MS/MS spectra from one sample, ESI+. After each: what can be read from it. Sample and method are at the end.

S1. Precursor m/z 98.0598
> 53.0388;31 (C4H5+ (loss of CH3NO))
> 55.0545;9 (C4H7+ (loss of HNCO))
> 56.0497;10 (C3H6N+ (loss of C2H2O))
> 56.9424;4
> 56.9650;6
> 70.0651;26 (C4H8N+ (loss of CO))
> 72.9370;5
> 80.0493;8 (C5H6N+ (loss of H2O))
> 81.0334;41 (C5H5O+ (loss of NH3))
> 98.0598;100 (C5H8NO+ precursor)
Best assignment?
The ion is C5H8NO+. (p = 1.00). tR 1.9 min.

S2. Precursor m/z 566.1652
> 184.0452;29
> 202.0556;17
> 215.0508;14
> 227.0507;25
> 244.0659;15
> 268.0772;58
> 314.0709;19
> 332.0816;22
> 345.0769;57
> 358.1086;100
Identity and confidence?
Not annotated. tR 1.9 min.

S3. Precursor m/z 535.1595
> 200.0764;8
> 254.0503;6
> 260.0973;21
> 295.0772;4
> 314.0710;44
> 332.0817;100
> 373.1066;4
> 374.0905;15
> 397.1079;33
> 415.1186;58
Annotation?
Unassigned. tR 1.9 min.

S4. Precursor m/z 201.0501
> 84.0443;100 (C4H6NO+)
> 97.0283;12 (C5H5O2+)
> 112.0391;19 (C5H6NO2+ (loss of C2H3NO3))
> 113.0342;5 (C4H5N2O2+ (loss of C3H4O3))
> 127.0500;7 (C5H7N2O2+ (loss of C2H2O3))
> 130.0497;14 (C5H8NO3+ (loss of C2HNO2))
> 155.0447;16 (C6H7N2O3+ (loss of CH2O2))
> 158.0443;10 (C6H8NO4+ (loss of HNCO))
> 176.0552;6
> 201.0502;37 (C7H9N2O5+ precursor)
Annotation?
The ion is C7H9N2O5+. (p = 0.99). tR 1.9 min.

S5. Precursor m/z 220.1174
> 60.0809;7 (C3H10N+)
> 101.0232;4 (C4H5O3+)
> 132.1017;10 (C6H14NO2+ (loss of C3H4O3))
> 143.0337;3 (C6H7O4+ (loss of C3H11NO))
> 148.0471;3
> 156.0651;7 (C7H10NO3+ (loss of C2H8O2))
> 161.0442;10 (C6H9O5+ (loss of C3H9N))
> 174.0756;12 (C7H12NO4+ (loss of C2H6O))
> 202.0537;5
> 220.1175;100 (C9H18NO5+ precursor)
Identity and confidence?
The ion is C9H18NO5+. (p = 1.00). tR 1.9 min.

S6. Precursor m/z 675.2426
> 126.0548;24 (C6H8NO2+)
> 138.0547;43 (C7H8NO2+)
> 167.0336;9 (C8H7O4+)
> 168.0652;46 (C8H10NO3+)
> 186.0757;20 (C8H12NO4+)
> 204.0862;100 (C8H14NO5+)
> 222.0966;13 (C8H16NO6+)
> 274.0914;51 (C11H16NO7+)
> 292.1020;15 (C11H18NO8+)
> 366.1384;26 (C14H24NO10+)
Which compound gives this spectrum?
3'-SLN, CC(=O)NC1C(O)OC(CO)C(OC2OC(CO)C(O)C(OC3(C(=O)O)CC(O)C(NC(C)=O)C(C(O)C(O)CO)O3)C2O)C1O or a close isomer (C25H42N2O19, [M+H]+). (p = 1.00). tR 2.0 min.

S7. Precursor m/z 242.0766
> 110.0711;100 (C5H8N3+)
> 126.0547;9 (C6H8NO2+)
> 152.0816;64 (C7H10N3O+ (loss of C2H2O4))
> 156.0765;73 (C6H10N3O2+ (loss of C3H2O3))
> 180.0762;15 (C8H10N3O2+ (loss of CH2O3))
> 182.0566;11 (C7H8N3O3+ (loss of C2H4O2))
> 194.0570;9
> 198.0870;29 (C8H12N3O3+ (loss of CO2))
> 224.0661;36 (C9H10N3O4+ (loss of H2O))
> 242.0766;35 (C9H12N3O5+ precursor)
What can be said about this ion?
Likely formula C9H11N3O5 ([M+H]+, ion C9H12N3O5+). Likely class: Carboxylic acids and derivatives. (p = 0.96). tR 2.0 min.
Ranked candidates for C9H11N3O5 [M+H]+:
  O=C(O)CC(=O)NC(Cc1cnc[nH]1)C(=O)O (in silico) 0.22
  something else 0.78

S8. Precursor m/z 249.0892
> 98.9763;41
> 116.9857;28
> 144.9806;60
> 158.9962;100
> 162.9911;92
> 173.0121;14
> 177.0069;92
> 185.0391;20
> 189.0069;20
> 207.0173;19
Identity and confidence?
Unassigned. tR 2.1 min.

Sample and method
Organism: Homo sapiens
Preparation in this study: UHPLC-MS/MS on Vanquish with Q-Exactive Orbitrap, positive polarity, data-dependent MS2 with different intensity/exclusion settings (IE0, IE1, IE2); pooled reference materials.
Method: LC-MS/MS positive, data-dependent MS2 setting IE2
Material: meconium
Project: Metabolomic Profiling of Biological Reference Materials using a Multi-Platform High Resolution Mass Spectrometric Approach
